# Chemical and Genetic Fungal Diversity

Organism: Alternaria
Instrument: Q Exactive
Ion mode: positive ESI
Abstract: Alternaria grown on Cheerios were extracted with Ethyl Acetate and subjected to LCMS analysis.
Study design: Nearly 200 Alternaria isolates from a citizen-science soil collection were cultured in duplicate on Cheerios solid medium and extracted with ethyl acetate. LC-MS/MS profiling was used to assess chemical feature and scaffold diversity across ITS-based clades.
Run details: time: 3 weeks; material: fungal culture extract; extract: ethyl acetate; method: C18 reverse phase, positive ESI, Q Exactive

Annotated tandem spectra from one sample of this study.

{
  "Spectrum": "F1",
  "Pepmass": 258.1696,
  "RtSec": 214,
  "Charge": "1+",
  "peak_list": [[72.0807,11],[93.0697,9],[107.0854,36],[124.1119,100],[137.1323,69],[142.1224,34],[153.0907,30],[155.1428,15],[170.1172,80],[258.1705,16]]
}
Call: Ion formula C13H24NO4+; adduct and structure open.
Peak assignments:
  258.1705: precursor
  170.1172: C9H16NO2+ (C4H8O2 lost)
  155.1428: C10H19O+
  153.0907: C9H13O2+
  142.1224: C8H16NO+
  137.1323: C10H17+
  124.1119: C8H14N+
  107.0854: C8H11+
  93.0697: C7H9+
  72.0807: C4H10N+

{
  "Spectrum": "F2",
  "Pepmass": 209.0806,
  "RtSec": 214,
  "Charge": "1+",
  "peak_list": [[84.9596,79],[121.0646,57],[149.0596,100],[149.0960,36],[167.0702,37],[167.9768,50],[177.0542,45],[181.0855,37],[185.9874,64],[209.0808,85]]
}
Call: Ion formula C11H13O4+; adduct and structure open.
Peak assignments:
  209.0808: precursor
  181.0855: C10H13O3+ (CO lost)
  177.0542: C10H9O3+ (CH4O lost)
  167.0702: C9H11O3+ (C2H2O lost)
  149.0596: C9H9O2+ (C2H4O2 lost)
  121.0646: C8H9O+ (C3H4O3 lost)
Possible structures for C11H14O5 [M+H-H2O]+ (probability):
  Genipin, COC(=O)C1=COC(O)C2C(CO)=CCC12: 0.30
  none of these: 0.70

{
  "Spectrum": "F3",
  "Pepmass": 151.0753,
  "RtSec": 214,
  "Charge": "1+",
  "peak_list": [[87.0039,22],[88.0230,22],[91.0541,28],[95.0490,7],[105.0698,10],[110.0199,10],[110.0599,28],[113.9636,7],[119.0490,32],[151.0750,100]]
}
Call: Ion formula C9H11O2+; adduct and structure open.
Peak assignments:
  151.0750: precursor
  119.0490: C8H7O+ (CH4O lost)
  105.0698: C8H9+ (CH2O2 lost)
  95.0490: C6H7O+ (C3H4O lost)
  91.0541: C7H7+ (C2H4O2 lost)
Possible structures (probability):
  2-Methoxy-4-vinylphenol, C=Cc1ccc(O)c(OC)c1 as [M+H]+: 0.08
  4-(1-hydroxyethyl)-2-methoxyphenol, COc1cc(C(C)O)ccc1O as [M+H-H2O]+: 0.05
  none of these: 0.87

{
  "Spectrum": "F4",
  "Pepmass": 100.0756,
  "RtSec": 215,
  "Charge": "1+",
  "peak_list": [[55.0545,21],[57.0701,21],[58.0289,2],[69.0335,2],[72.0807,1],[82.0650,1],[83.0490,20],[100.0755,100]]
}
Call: Ion formula C5H10NO+; adduct and structure open.
Peak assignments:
  100.0755: precursor
  83.0490: C5H7O+ (NH3 lost)
  82.0650: C5H8N+ (H2O lost)
  72.0807: C4H10N+ (CO lost)
  69.0335: C4H5O+ (CH5N lost)
  58.0289: C2H4NO+ (C3H6 lost)
  57.0701: C4H9+ (HNCO lost)
  55.0545: C4H7+ (CH3NO lost)

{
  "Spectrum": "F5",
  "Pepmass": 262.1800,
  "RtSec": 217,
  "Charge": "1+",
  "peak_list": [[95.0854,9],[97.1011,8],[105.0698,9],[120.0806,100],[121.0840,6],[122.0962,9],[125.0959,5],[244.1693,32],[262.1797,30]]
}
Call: Ion formula C16H24NO2+; adduct and structure open.
Peak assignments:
  262.1797: precursor
  244.1693: C16H22NO+ (H2O lost)
  125.0959: C8H13O+
  122.0962: C8H12N+
  120.0806: C8H10N+
  105.0698: C8H9+
  97.1011: C7H13+
  95.0854: C7H11+

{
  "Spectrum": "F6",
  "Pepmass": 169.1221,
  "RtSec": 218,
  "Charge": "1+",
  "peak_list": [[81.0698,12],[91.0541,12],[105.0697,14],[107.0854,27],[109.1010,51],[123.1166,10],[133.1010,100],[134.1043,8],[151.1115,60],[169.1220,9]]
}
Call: Ion formula C10H17O2+; adduct and structure open.
Peak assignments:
  169.1220: precursor
  151.1115: C10H15O+ (H2O lost)
  133.1010: C10H13+ (2 H2O lost)
  123.1166: C9H15+ (CH2O2 lost)
  109.1010: C8H13+ (C2H4O2 lost)
  107.0854: C8H11+ (C2H6O2 lost)
  105.0697: C8H9+ (C2H8O2 lost)
  91.0541: C7H7+ (C3H10O2 lost)
  81.0698: C6H9+ (C4H8O2 lost)

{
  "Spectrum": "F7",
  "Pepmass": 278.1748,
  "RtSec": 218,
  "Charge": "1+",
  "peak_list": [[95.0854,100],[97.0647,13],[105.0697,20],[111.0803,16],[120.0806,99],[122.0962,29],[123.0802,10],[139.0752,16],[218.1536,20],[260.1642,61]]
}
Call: Ion C16H24NO3+, likely [M+H]+ of C16H23NO3; structure open.
Peak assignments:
  260.1642: C16H22NO2+ (H2O lost)
  218.1536: C14H20NO+ (C2H4O2 lost)
  139.0752: C8H11O2+
  123.0802: C8H11O+
  122.0962: C8H12N+
  120.0806: C8H10N+
  111.0803: C7H11O+
  105.0697: C8H9+
  97.0647: C6H9O+
  95.0854: C7H11+
Possible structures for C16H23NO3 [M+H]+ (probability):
  Cc1ccc(CO)cc1NC(=O)CCC1CCOCC1: 0.21
  none of these: 0.79

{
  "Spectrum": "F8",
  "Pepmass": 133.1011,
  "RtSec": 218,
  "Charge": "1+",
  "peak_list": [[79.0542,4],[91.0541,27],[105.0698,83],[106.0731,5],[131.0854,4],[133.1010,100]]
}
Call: Ion formula C10H13+; adduct and structure open.
Peak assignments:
  133.1010: precursor
  105.0698: C8H9+ (C2H4 lost)
  91.0541: C7H7+ (C3H6 lost)
  79.0542: C6H7+ (C4H6 lost)

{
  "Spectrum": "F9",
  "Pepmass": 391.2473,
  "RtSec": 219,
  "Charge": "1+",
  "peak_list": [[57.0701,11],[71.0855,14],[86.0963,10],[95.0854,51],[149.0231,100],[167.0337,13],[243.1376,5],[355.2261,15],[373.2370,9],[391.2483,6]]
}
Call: Ion formula C23H35O5+; adduct and structure open.
Peak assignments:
  391.2483: precursor
  373.2370: C23H33O4+ (H2O lost)
  355.2261: C23H31O3+ (2 H2O lost)
  243.1376: C16H19O2+
  167.0337: C8H7O4+
  149.0231: C8H5O3+
  95.0854: C7H11+
  71.0855: C5H11+
  57.0701: C4H9+

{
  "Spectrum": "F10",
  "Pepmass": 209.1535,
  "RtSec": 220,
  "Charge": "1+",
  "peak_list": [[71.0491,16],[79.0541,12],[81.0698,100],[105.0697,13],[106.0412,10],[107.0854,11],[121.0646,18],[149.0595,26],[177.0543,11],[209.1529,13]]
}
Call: Ion formula C13H21O2+; adduct and structure open.
Peak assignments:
  209.1529: precursor
  121.0646: C8H9O+ (C5H12O lost)
  107.0854: C8H11+
  106.0412: C7H6O+•
  105.0697: C8H9+
  81.0698: C6H9+
  79.0541: C6H7+
  71.0491: C4H7O+

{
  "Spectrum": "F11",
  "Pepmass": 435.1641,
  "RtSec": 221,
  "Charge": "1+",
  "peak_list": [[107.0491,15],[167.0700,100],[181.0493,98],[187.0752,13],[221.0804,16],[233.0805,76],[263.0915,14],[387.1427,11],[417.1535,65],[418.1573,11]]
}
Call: Ion C22H27O9+, likely [M+H]+ of C22H26O9; structure open. Class: Furanoid lignans.
Peak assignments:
  417.1535: C22H25O8+ (H2O lost)
  387.1427: C21H23O7+ (CH4O2 lost)
  263.0915: C14H15O5+
  233.0805: C13H13O4+
  221.0804: C12H13O4+
  187.0752: C12H11O2+
  181.0493: C9H9O4+
  167.0700: C9H11O3+
  107.0491: C7H7O+
Possible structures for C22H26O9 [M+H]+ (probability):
  Ciwujiatone, COc1cc(C(=O)C2COC(c3cc(OC)c(O)c(OC)c3)C2CO)cc(OC)c1O: 0.45
  COc1cc(C2OCC3C2COC3(O)c2cc(OC)c(O)c(OC)c2)cc(OC)c1O (in silico): 0.03
  none of these: 0.52

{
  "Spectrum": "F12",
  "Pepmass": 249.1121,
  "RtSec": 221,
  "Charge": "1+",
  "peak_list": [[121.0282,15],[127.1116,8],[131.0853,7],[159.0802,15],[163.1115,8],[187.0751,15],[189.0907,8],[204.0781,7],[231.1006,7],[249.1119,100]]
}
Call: Ion formula C14H17O4+; adduct and structure open.
Peak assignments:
  249.1119: precursor
  231.1006: C14H15O3+ (H2O lost)
  204.0781: C12H12O3+•
  189.0907: C12H13O2+ (C2H4O2 lost)
  187.0751: C12H11O2+ (C2H6O2 lost)
  163.1115: C11H15O+ (C3H2O3 lost)
  159.0802: C11H11O+ (C3H6O3 lost)
  131.0853: C10H11+
  121.0282: C7H5O2+

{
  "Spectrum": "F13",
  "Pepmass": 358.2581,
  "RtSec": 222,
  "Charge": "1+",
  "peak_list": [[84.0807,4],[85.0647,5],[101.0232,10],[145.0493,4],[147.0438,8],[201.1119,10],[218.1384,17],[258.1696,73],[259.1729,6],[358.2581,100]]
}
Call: Ion C19H36NO5+, likely [M+H]+ of C19H35NO5; structure open.
Peak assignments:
  358.2581: precursor
  258.1696: C13H24NO4+
  218.1384: C10H20NO4+
  201.1119: C10H17O4+
  147.0438: C9H7O2+
  145.0493: C6H9O4+
  101.0232: C4H5O3+
  85.0647: C5H9O+
  84.0807: C5H10N+
Possible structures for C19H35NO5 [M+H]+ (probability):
  CCCCOC(=O)CCC(=O)OCCN1C(C)(C)CC(O)CC1(C)C (in silico): 0.20
  CC(C)COC(=O)CCC(=O)OCCN1C(C)(C)CC(O)CC1(C)C (in silico): 0.03
  none of these: 0.77

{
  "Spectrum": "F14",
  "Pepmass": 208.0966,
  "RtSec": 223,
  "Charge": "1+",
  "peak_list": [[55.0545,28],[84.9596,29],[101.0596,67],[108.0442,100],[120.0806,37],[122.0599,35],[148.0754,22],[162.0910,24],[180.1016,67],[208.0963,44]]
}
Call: Ion formula C11H14NO3+; adduct and structure open.
Peak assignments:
  208.0963: precursor
  180.1016: C10H14NO2+ (CO lost)
  162.0910: C10H12NO+ (CH2O2 lost)
  148.0754: C9H10NO+ (C2H4O2 lost)
  122.0599: C7H8NO+ (C4H6O2 lost)
  120.0806: C8H10N+ (C3H4O3 lost)
  108.0442: C6H6NO+
  101.0596: C5H9O2+
  55.0545: C4H7+

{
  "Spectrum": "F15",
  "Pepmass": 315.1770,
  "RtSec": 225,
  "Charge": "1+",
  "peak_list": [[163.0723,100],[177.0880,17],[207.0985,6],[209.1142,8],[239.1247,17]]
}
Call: Ion formula C12H23N6O4+; adduct and structure open. Another ion of the same compound would help confirm this.
Peak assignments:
  239.1247: C9H15N6O2+ (C3H8O2 lost)
  209.1142: C8H13N6O+
  163.0723: C6H7N6+

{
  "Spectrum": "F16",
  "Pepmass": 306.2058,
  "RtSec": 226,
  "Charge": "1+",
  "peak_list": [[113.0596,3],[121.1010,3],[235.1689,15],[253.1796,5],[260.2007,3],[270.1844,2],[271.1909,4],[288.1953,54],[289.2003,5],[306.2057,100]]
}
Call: Ion formula C18H28NO3+; adduct and structure open.
Peak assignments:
  306.2057: precursor
  288.1953: C18H26NO2+ (H2O lost)
  270.1844: C18H24NO+ (2 H2O lost)
  260.2007: C17H26NO+ (CH2O2 lost)
  253.1796: C15H25O3+ (C3H3N lost)
  235.1689: C15H23O2+ (C3H5NO lost)
  121.1010: C9H13+
  113.0596: C6H9O2+

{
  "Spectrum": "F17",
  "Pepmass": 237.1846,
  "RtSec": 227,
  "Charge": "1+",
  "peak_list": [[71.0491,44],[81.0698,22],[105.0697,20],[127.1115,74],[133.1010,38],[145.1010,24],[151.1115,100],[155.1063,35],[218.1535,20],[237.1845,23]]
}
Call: Ion formula C15H25O2+; adduct and structure open.
Peak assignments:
  237.1845: precursor
  155.1063: C9H15O2+ (C6H10 lost)
  151.1115: C10H15O+ (C5H10O lost)
  133.1010: C10H13+
  127.1115: C8H15O+
  105.0697: C8H9+
  81.0698: C6H9+
  71.0491: C4H7O+

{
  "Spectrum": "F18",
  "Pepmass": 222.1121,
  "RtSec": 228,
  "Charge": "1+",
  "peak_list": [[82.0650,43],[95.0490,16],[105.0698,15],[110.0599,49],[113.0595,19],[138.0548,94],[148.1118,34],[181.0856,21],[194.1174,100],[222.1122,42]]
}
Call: Ion formula C12H16NO3+; adduct and structure open.
Peak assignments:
  222.1122: precursor
  194.1174: C11H16NO2+ (CO lost)
  181.0856: C10H13O3+ (C2H3N lost)
  148.1118: C10H14N+ (C2H2O3 lost)
  138.0548: C7H8NO2+ (C5H8O lost)
  113.0595: C6H9O2+
  110.0599: C6H8NO+
  105.0698: C8H9+
  95.0490: C6H7O+
  82.0650: C5H8N+

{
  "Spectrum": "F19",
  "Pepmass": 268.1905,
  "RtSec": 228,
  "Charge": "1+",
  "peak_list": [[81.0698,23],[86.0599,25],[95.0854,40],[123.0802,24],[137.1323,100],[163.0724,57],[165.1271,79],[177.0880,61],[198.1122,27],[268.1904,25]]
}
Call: Ion formula C15H26NO3+; adduct and structure open.
Peak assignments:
  268.1904: precursor
  198.1122: C10H16NO3+ (C5H10 lost)
  165.1271: C11H17O+
  137.1323: C10H17+
  123.0802: C8H11O+
  95.0854: C7H11+
  86.0599: C4H8NO+
  81.0698: C6H9+

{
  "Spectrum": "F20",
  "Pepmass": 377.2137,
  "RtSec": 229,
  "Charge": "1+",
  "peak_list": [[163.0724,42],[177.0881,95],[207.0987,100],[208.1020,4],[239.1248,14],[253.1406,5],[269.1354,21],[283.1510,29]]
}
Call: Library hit: COCN(CO)c1nc(N(COC)COC)nc(N(COC)COC)n1; C14H28N6O6; [M+H]+.
Peak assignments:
  283.1510: C11H19N6O3+ (C3H10O3 lost)
  207.0987: C8H11N6O+
  177.0881: C7H9N6+
  163.0724: C6H7N6+
